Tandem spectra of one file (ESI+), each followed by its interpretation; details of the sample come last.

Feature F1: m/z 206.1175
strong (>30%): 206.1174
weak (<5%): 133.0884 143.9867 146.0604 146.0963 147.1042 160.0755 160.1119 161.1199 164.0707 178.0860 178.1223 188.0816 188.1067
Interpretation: Ion formula probably C12H16NO2+. Retention time: 1.7 min.
Peak assignments: 206.1174 = C12H16NO2+ (precursor); 188.1067 = C12H14NO+ loss of H2O; 178.1223 = C11H16NO+ loss of CO; 178.0860 = C10H12NO2+ loss of C2H4; 164.0707 = C9H10NO2+ loss of C3H6; 161.1199 = C11H15N+•; 160.1119 = C11H14N+ loss of CH2O2; 160.0755 = C10H10NO+ loss of C2H6O; 147.1042 = C10H13N+•; 146.0963 = C10H12N+ loss of C2H4O2; 146.0604 = C9H8NO+ loss of C3H8O

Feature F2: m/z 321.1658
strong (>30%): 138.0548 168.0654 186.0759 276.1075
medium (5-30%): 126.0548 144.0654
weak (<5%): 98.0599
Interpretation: Composition C13H25N2O7+; not identified further. Likely class: Organooxygen compounds. Retention time: 1.8 min.
Peak assignments: 276.1075 = C11H18NO7+ loss of C2H7N; 186.0759 = C8H12NO4+; 168.0654 = C8H10NO3+; 144.0654 = C6H10NO3+; 138.0548 = C7H8NO2+; 126.0548 = C6H8NO2+; 98.0599 = C5H8NO+

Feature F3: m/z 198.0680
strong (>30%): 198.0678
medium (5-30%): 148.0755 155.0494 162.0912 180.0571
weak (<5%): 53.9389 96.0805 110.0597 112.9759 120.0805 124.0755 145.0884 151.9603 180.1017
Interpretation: Composition C10H13ClNO+; not identified further. Retention time: 2.1 min.
Peak assignments: 198.0678 = C10H13ClNO+ (precursor); 180.0571 = C10H11ClN+ loss of H2O; 162.0912 = C10H12NO+ loss of HCl; 155.0494 = C8H10ClN+•; 148.0755 = C9H10NO+ loss of CH3Cl; 145.0884 = C10H11N+•; 124.0755 = C7H10NO+ loss of C3H3Cl; 120.0805 = C8H10N+ loss of C2H3ClO; 110.0597 = C6H8NO+ loss of C4H5Cl; 96.0805 = C6H10N+

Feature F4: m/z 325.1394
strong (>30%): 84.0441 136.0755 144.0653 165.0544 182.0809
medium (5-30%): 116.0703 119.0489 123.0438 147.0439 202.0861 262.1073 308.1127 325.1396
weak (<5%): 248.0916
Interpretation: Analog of Glutamyltyrosine (NC(CCC(=O)NC(Cc1ccc(O)cc1)C(=O)O)C(=O)O); mass difference +14.0157, +CH2. So [M+H]+ of C15H20N2O6. Most simply one more CH2 (methylated form or homolog), position undetermined. The link is tentative. Retention time: 2.1 min.
Peak assignments: 325.1396 = C15H21N2O6+ (precursor); 308.1127 = C15H18NO6+ loss of NH3; 262.1073 = C14H16NO4+ loss of CH5NO2; 248.0916 = C13H14NO4+ loss of C2H7NO2; 202.0861 = C12H12NO2+; 182.0809 = C9H12NO3+; 165.0544 = C9H9O3+; 147.0439 = C9H7O2+; 144.0653 = C6H10NO3+; 136.0755 = C8H10NO+; 123.0438 = C7H7O2+; 119.0489 = C8H7O+; 84.0441 = C4H6NO+

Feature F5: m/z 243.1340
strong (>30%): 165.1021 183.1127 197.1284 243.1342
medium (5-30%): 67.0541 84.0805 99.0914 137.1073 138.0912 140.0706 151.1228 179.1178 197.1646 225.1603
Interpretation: Composition C11H19N2O4+; not identified further. Retention time: 1.7 min.
Peak assignments: 243.1342 = C11H19N2O4+ (precursor); 197.1284 = C10H17N2O2+ loss of CH2O2; 183.1127 = C9H15N2O2+ loss of C2H4O2; 179.1178 = C10H15N2O+ loss of CH2O2 + H2O; 165.1021 = C9H13N2O+ loss of C2H6O3; 151.1228 = C9H15N2+ loss of C2H4O4; 140.0706 = C7H10NO2+; 138.0912 = C8H12NO+; 137.1073 = C8H13N2+; 99.0914 = C5H11N2+; 84.0805 = C5H10N+; 67.0541 = C5H7+

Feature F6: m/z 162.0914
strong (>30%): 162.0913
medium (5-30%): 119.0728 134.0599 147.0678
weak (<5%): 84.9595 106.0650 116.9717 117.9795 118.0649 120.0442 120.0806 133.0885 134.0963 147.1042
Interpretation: Composition C10H12NO+; not identified further. Retention time: 2.0 min.
Peak assignments: 162.0913 = C10H12NO+ (precursor); 147.0678 = C9H9NO+•; 134.0963 = C9H12N+ loss of CO; 134.0599 = C8H8NO+ loss of C2H4; 120.0806 = C8H10N+ loss of C2H2O; 120.0442 = C7H6NO+ loss of C3H6; 119.0728 = C8H9N+•; 118.0649 = C8H8N+ loss of C2H4O; 106.0650 = C7H8N+ loss of C3H4O

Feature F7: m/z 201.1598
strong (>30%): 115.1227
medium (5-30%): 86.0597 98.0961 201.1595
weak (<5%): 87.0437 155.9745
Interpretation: Composition C10H21N2O2+; not identified further. Retention time: 2.1 min.
Peak assignments: 201.1595 = C10H21N2O2+ (precursor); 115.1227 = C6H15N2+ loss of C4H6O2; 98.0961 = C6H12N+; 86.0597 = C4H8NO+

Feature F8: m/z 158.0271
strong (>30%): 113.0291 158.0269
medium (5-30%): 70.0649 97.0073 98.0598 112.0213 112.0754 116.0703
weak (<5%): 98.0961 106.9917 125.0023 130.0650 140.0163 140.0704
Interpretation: C6H8NO2S+; most likely C6H7NO2S as [M+H]+. No structure assigned. Retention time: 2.0 min.
Peak assignments: 158.0269 = C6H8NO2S+ (precursor); 140.0163 = C6H6NOS+ loss of H2O; 112.0213 = C5H6NS+ loss of CH2O2; 98.0598 = C5H8NO+ loss of COS; 70.0649 = C4H8N+ loss of C2O2S
Possible structures for C6H7NO2S [M+H]+ (probability): Cc1ncsc1CC(=O)O (0.41); not listed (0.59)

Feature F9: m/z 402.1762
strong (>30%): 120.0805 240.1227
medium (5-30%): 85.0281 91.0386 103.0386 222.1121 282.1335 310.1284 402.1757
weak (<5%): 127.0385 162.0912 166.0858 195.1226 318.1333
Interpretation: C18H28NO9+; most likely C18H27NO9 as [M+H]+. No structure assigned. Retention time: 1.7 min.
Peak assignments: 402.1757 = C18H28NO9+ (precursor); 310.1284 = C15H20NO6+ loss of C3H8O3; 282.1335 = C14H20NO5+; 240.1227 = C12H18NO4+; 222.1121 = C12H16NO3+; 120.0805 = C8H10N+; 103.0386 = C4H7O3+; 91.0386 = C3H7O3+; 85.0281 = C4H5O2+

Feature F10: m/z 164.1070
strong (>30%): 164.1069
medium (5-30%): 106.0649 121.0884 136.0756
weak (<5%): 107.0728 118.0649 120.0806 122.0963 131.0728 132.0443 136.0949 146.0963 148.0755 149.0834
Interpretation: Composition C10H14NO+; not identified further. Retention time: 1.9 min.
Peak assignments: 164.1069 = C10H14NO+ (precursor); 149.0834 = C9H11NO+•; 148.0755 = C9H10NO+ loss of CH4; 146.0963 = C10H12N+ loss of H2O; 136.0756 = C8H10NO+ loss of C2H4; 131.0728 = C9H9N+•; 122.0963 = C8H12N+ loss of C2H2O; 121.0884 = C8H11N+•; 120.0806 = C8H10N+ loss of C2H4O; 118.0649 = C8H8N+ loss of C2H6O; 107.0728 = C7H9N+•; 106.0649 = C7H8N+ loss of C3H6O

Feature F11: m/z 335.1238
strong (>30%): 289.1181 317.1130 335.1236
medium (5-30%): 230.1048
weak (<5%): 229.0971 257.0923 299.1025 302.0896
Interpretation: C16H19N2O6+; most likely C16H18N2O6 as [M+H]+. No structure assigned. Retention time: 1.8 min.
Peak assignments: 335.1236 = C16H19N2O6+ (precursor); 317.1130 = C16H17N2O5+ loss of H2O; 289.1181 = C15H17N2O4+ loss of CH2O2

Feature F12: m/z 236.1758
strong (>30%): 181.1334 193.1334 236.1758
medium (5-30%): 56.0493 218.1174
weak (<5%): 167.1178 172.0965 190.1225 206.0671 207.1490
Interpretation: C13H22N3O+; most likely C13H21N3O as [M+H]+. No structure assigned. Retention time: 1.9 min.
Peak assignments: 236.1758 = C13H22N3O+ (precursor); 193.1334 = C11H17N2O+ loss of C2H5N; 190.1225 = C12H16NO+ loss of CH6N2; 181.1334 = C10H17N2O+ loss of C3H5N; 56.0493 = C3H6N+

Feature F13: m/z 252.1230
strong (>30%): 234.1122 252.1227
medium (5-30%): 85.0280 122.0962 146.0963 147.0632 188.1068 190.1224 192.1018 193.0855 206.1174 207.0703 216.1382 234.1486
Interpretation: C13H18NO4+; most likely C13H17NO4 as [M+H]+. No structure assigned. Retention time: 2.2 min.
Peak assignments: 252.1227 = C13H18NO4+ (precursor); 234.1122 = C13H16NO3+ loss of H2O; 206.1174 = C12H16NO2+ loss of CH2O2; 193.0855 = C11H13O3+ loss of C2H5NO; 192.1018 = C11H14NO2+ loss of C2H4O2; 190.1224 = C12H16NO+ loss of CH2O3; 188.1068 = C12H14NO+ loss of CH2O2 + H2O; 146.0963 = C10H12N+; 122.0962 = C8H12N+; 85.0280 = C4H5O2+

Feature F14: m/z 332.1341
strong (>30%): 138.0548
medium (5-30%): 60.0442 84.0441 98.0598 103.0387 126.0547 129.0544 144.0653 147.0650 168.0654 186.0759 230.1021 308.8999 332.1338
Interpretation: Composition C14H22NO8+; not identified further. Retention time: 1.9 min.
Peak assignments: 332.1338 = C14H22NO8+ (precursor); 230.1021 = C10H16NO5+; 186.0759 = C8H12NO4+; 168.0654 = C8H10NO3+; 147.0650 = C6H11O4+; 144.0653 = C6H10NO3+; 138.0548 = C7H8NO2+; 129.0544 = C6H9O3+; 126.0547 = C6H8NO2+; 103.0387 = C4H7O3+; 98.0598 = C5H8NO+; 84.0441 = C4H6NO+; 60.0442 = C2H6NO+

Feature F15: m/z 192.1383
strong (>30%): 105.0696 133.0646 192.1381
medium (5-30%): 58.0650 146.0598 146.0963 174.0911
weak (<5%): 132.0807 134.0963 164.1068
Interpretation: Composition C12H18NO+; not identified further. Retention time: 1.8 min.
Peak assignments: 192.1381 = C12H18NO+ (precursor); 146.0963 = C10H12N+ loss of C2H6O; 133.0646 = C9H9O+ loss of C3H9N; 105.0696 = C8H9+ loss of C4H9NO; 58.0650 = C3H8N+
Possible structures for C12H18NO [M]+ (probability): (4-acetylphenyl)methyl-trimethylazanium, CC(=O)c1ccc(C[N+](C)(C)C)cc1 (0.45); not listed (0.55)

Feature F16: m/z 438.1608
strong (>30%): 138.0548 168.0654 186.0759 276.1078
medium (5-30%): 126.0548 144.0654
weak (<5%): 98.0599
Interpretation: Composition C17H28NO12+; not identified further. Retention time: 1.5 min.
Peak assignments: 276.1078 = C11H18NO7+; 186.0759 = C8H12NO4+; 168.0654 = C8H10NO3+; 144.0654 = C6H10NO3+; 138.0548 = C7H8NO2+; 126.0548 = C6H8NO2+; 98.0599 = C5H8NO+

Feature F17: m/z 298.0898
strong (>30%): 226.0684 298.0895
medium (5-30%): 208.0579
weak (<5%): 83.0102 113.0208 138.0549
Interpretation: Level 3: related to the [M+Na]+ ion of N-Acetylmuramic Acid, CC(=O)NC1C(O)OC(CO)C(O)C1OC(C)C(=O)O, with -H2O (-18.0106 Da). That gives C11H17NNaO7+. The scaffold is a hypothesis. Retention time: 1.7 min.
Peak assignments: 298.0895 = C11H17NNaO7+ (precursor); 226.0684 = C8H13NNaO5+ loss of C3H4O2; 208.0579 = C8H11NNaO4+ loss of C3H6O3; 138.0549 = C7H8NO2+; 113.0208 = C3H6NaO3+; 83.0102 = C2H4NaO2+

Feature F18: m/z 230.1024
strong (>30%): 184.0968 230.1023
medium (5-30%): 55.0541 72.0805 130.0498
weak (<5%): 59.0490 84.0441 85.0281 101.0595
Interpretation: C10H16NO5+; most likely C10H15NO5 as [M+H]+. No structure assigned. Likely class: Carboxylic acids and derivatives. Retention time: 1.6 min.
Peak assignments: 230.1023 = C10H16NO5+ (precursor); 184.0968 = C9H14NO3+ loss of CH2O2; 130.0498 = C5H8NO3+; 85.0281 = C4H5O2+; 72.0805 = C4H10N+; 59.0490 = C3H7O+; 55.0541 = C4H7+
Possible structures for C10H15NO5 [M+H]+ (probability): CC(C)C(C(=O)O)N1C(=O)CCC1C(=O)O (in silico) (0.16); CC(C)C(C(=O)O)N1CC(C(=O)O)CC1=O (0.05); not listed (0.79)

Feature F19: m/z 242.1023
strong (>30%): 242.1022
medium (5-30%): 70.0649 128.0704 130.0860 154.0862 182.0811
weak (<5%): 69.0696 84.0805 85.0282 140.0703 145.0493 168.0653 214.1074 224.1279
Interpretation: Composition C11H16NO5+; not identified further. Retention time: 1.8 min.
Peak assignments: 242.1022 = C11H16NO5+ (precursor); 214.1074 = C10H16NO4+ loss of CO; 182.0811 = C9H12NO3+ loss of C2H4O2; 168.0653 = C8H10NO3+ loss of C3H6O2; 154.0862 = C8H12NO2+ loss of C3H4O3; 145.0493 = C6H9O4+ loss of C5H7NO; 140.0703 = C7H10NO2+; 130.0860 = C6H12NO2+; 128.0704 = C6H10NO2+; 85.0282 = C4H5O2+; 84.0805 = C5H10N+; 70.0649 = C4H8N+; 69.0696 = C5H9+

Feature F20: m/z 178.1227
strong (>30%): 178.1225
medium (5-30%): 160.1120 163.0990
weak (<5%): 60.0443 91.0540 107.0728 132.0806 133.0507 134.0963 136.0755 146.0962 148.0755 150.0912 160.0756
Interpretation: Composition C11H16NO+; not identified further. Retention time: 1.6 min.
Peak assignments: 178.1225 = C11H16NO+ (precursor); 163.0990 = C10H13NO+•; 160.1120 = C11H14N+ loss of H2O; 150.0912 = C9H12NO+ loss of C2H4; 148.0755 = C9H10NO+ loss of C2H6; 146.0962 = C10H12N+ loss of CH4O; 136.0755 = C8H10NO+ loss of C3H6; 134.0963 = C9H12N+ loss of C2H4O; 132.0806 = C9H10N+ loss of C2H6O; 91.0540 = C7H7+ loss of C4H9NO; 60.0443 = C2H6NO+

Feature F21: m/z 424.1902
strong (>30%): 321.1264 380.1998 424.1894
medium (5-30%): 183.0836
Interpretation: Composition C20H30N3O5S+; not identified further. Likely class: Lactams. Retention time: 2.1 min.
Peak assignments: 424.1894 = C20H30N3O5S+ (precursor); 380.1998 = C19H30N3O3S+ loss of CO2; 321.1264 = C16H21N2O3S+; 183.0836 = C10H15OS+

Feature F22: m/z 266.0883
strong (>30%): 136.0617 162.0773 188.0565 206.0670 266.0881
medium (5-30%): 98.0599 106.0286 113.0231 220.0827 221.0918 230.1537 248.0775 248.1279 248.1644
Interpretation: C10H12N5O4+; most likely C10H11N5O4 as [M+H]+. No structure assigned. Likely class: Carboxylic acids and derivatives. Retention time: 2.1 min.
Peak assignments: 266.0881 = C10H12N5O4+ (precursor); 248.0775 = C10H10N5O3+ loss of H2O; 220.0827 = C9H10N5O2+ loss of CH2O2; 206.0670 = C8H8N5O2+ loss of C2H4O2; 188.0565 = C8H6N5O+ loss of C2H6O3; 162.0773 = C7H8N5+; 136.0617 = C5H6N5+; 113.0231 = C5H5O3+; 106.0286 = C6H4NO+; 98.0599 = C5H8NO+

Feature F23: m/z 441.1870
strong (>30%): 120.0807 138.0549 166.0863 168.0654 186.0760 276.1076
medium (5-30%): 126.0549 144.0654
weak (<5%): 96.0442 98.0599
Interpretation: C20H29N2O9+; most likely C20H28N2O9 as [M+H]+. No structure assigned. Retention time: 1.8 min.
Peak assignments: 276.1076 = C11H18NO7+; 186.0760 = C8H12NO4+; 168.0654 = C8H10NO3+; 166.0863 = C9H12NO2+; 144.0654 = C6H10NO3+; 138.0549 = C7H8NO2+; 126.0549 = C6H8NO2+; 120.0807 = C8H10N+; 98.0599 = C5H8NO+

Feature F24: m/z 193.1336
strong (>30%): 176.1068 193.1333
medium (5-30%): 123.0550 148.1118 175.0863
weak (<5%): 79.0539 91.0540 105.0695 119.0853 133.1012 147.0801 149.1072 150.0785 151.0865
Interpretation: Composition C11H17N2O+; not identified further. Retention time: 2.2 min.
Peak assignments: 193.1333 = C11H17N2O+ (precursor); 176.1068 = C11H14NO+ loss of NH3; 151.0865 = C8H11N2O+ loss of C3H6; 150.0785 = C8H10N2O+•; 149.1072 = C9H13N2+ loss of C2H4O; 148.1118 = C10H14N+ loss of CH3NO; 147.0801 = C10H11O+ loss of CH6N2; 133.1012 = C10H13+ loss of CH4N2O; 123.0550 = C6H7N2O+ loss of C5H10; 119.0853 = C9H11+ loss of C2H6N2O; 105.0695 = C8H9+ loss of C3H8N2O; 91.0540 = C7H7+; 79.0539 = C6H7+

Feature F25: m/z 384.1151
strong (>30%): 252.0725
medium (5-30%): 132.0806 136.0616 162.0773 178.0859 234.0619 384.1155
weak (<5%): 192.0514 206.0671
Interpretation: C14H17N5O8, [M+H]+: S-N6-succinyladenosine or an isomer (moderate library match). O=C(O)CC(Nc1ncnc2c1ncn2C1OC(CO)C(O)C1O)C(=O)O. Retention time: 2.0 min.
Peak assignments: 384.1155 = C14H18N5O8+ (precursor); 252.0725 = C9H10N5O4+; 234.0619 = C9H8N5O3+; 206.0671 = C8H8N5O2+; 192.0514 = C7H6N5O2+; 162.0773 = C7H8N5+; 136.0616 = C5H6N5+

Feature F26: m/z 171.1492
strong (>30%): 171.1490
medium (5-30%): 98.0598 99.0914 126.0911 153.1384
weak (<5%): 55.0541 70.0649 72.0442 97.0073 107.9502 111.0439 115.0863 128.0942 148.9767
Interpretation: C9H19N2O+; most likely C9H18N2O as [M+H]+. No structure assigned. Retention time: 1.9 min.
Peak assignments: 171.1490 = C9H19N2O+ (precursor); 153.1384 = C9H17N2+ loss of H2O; 126.0911 = C7H12NO+ loss of C2H7N; 115.0863 = C5H11N2O+ loss of C4H8; 99.0914 = C5H11N2+ loss of C4H8O; 98.0598 = C5H8NO+ loss of C4H11N; 72.0442 = C3H6NO+ loss of C6H13N; 70.0649 = C4H8N+; 55.0541 = C4H7+

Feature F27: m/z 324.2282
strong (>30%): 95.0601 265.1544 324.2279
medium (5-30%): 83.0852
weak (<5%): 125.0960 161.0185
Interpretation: Level 4: C17H30N3O3+. Retention time: 1.7 min.
Peak assignments: 324.2279 = C17H30N3O3+ (precursor); 265.1544 = C14H21N2O3+ loss of C3H9N; 125.0960 = C8H13O+; 95.0601 = C5H7N2+; 83.0852 = C6H11+

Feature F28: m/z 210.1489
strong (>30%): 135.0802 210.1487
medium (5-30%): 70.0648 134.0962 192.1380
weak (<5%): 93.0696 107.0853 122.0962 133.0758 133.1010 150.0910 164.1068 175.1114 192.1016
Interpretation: Composition C12H20NO2+; not identified further. Retention time: 2.1 min.
Peak assignments: 210.1487 = C12H20NO2+ (precursor); 192.1380 = C12H18NO+ loss of H2O; 175.1114 = C12H15O+ loss of H2O + NH3; 164.1068 = C10H14NO+ loss of C2H6O; 150.0910 = C9H12NO+ loss of C3H8O; 135.0802 = C9H11O+ loss of C3H9NO; 134.0962 = C9H12N+ loss of C3H8O2; 133.1010 = C10H13+ loss of C2H7NO2; 122.0962 = C8H12N+ loss of C4H8O2; 107.0853 = C8H11+; 93.0696 = C7H9+; 70.0648 = C4H8N+

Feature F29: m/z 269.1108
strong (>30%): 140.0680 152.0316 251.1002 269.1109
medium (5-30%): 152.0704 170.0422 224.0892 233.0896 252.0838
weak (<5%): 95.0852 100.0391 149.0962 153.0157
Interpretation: C10H18N2NaO5+; most likely C10H18N2O5 as [M+Na]+. No structure assigned. Likely class: Carboxylic acids and derivatives. Retention time: 1.6 min.
Peak assignments: 269.1109 = C10H18N2NaO5+ (precursor); 252.0838 = C10H15NNaO5+ loss of NH3; 251.1002 = C10H16N2NaO4+ loss of H2O; 224.0892 = C9H15NNaO4+ loss of CH3NO; 170.0422 = C5H9NNaO4+ loss of C5H9NO; 152.0704 = C8H10NO2+; 152.0316 = C5H7NNaO3+; 140.0680 = C5H11NNaO2+; 100.0391 = C4H6NO2+
Possible structures for C10H18N2O5 [M+Na]+ (probability): gamma-glutamylvaline, CC(C)C(NC(=O)CCC(N)C(=O)O)C(=O)O (0.09); CC(C)C(N)C(=O)OC(=O)CCC(N)C(=O)O (0.07); not listed (0.84)

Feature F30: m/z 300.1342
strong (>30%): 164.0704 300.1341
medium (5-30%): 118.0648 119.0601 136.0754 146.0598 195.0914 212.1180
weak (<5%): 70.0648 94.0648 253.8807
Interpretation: Composition C16H18N3O3+; not identified further. Retention time: 2.1 min.
Peak assignments: 300.1341 = C16H18N3O3+ (precursor); 212.1180 = C13H14N3+ loss of C3H4O3; 195.0914 = C13H11N2+; 164.0704 = C9H10NO2+; 146.0598 = C9H8NO+; 136.0754 = C8H10NO+; 119.0601 = C7H7N2+; 118.0648 = C8H8N+; 94.0648 = C6H8N+; 70.0648 = C4H8N+

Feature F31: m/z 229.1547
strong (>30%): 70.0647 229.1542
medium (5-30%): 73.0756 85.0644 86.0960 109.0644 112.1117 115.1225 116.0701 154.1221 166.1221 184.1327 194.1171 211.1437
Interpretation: C11H21N2O3+; most likely C11H20N2O3 as [M+H]+. No structure assigned. Retention time: 2.2 min.
Peak assignments: 229.1542 = C11H21N2O3+ (precursor); 211.1437 = C11H19N2O2+ loss of H2O; 194.1171 = C11H16NO2+ loss of H2O + NH3; 184.1327 = C10H18NO2+ loss of CH3NO; 166.1221 = C10H16NO+ loss of CH5NO2; 154.1221 = C9H16NO+ loss of C2H5NO2; 116.0701 = C5H10NO2+; 115.1225 = C6H15N2+; 112.1117 = C7H14N+; 109.0644 = C7H9O+; 86.0960 = C5H12N+; 85.0644 = C5H9O+; 73.0756 = C3H9N2+; 70.0647 = C4H8N+

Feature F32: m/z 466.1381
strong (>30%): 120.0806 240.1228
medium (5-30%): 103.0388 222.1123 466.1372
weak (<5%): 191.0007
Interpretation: Ion formula probably C18H28NO11S+. Retention time: 2.0 min.
Peak assignments: 466.1372 = C18H28NO11S+ (precursor); 240.1228 = C12H18NO4+; 222.1123 = C12H16NO3+; 120.0806 = C8H10N+; 103.0388 = C4H7O3+

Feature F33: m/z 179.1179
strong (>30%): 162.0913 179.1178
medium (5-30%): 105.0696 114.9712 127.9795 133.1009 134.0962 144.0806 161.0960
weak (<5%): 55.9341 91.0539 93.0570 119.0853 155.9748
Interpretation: Composition C10H15N2O+; not identified further. Retention time: 1.7 min.
Peak assignments: 179.1178 = C10H15N2O+ (precursor); 162.0913 = C10H12NO+ loss of NH3; 144.0806 = C10H10N+ loss of H2O + NH3; 134.0962 = C9H12N+ loss of CH3NO; 119.0853 = C9H11+ loss of CH4N2O; 105.0696 = C8H9+ loss of C2H6N2O; 93.0570 = C6H7N+•; 91.0539 = C7H7+ loss of C3H8N2O

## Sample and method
Instrument: Orbitrap Fusion Lumos
Material: algal extract
Method: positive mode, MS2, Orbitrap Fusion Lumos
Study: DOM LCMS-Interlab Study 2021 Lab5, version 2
